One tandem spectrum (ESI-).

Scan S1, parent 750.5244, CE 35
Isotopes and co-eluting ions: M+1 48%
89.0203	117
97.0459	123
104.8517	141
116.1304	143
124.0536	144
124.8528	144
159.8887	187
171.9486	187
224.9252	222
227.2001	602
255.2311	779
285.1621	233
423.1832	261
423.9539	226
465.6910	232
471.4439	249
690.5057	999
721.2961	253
Level 3: PC 14:0_16:0 | C38H76NO8P | [M+HCOO]-. Elutes at 6.4 min.
Peak formulas, by exact mass: 690.5057: C37H73NO8P-; 255.2311: C16H31O2-; 227.2001: C14H27O2-

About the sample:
Acquired on: Obitrap ID-X Tribrid
Sample: run type: pooled QC; method: HILIC, negative ESI, metabolomics; material: Bone
Project: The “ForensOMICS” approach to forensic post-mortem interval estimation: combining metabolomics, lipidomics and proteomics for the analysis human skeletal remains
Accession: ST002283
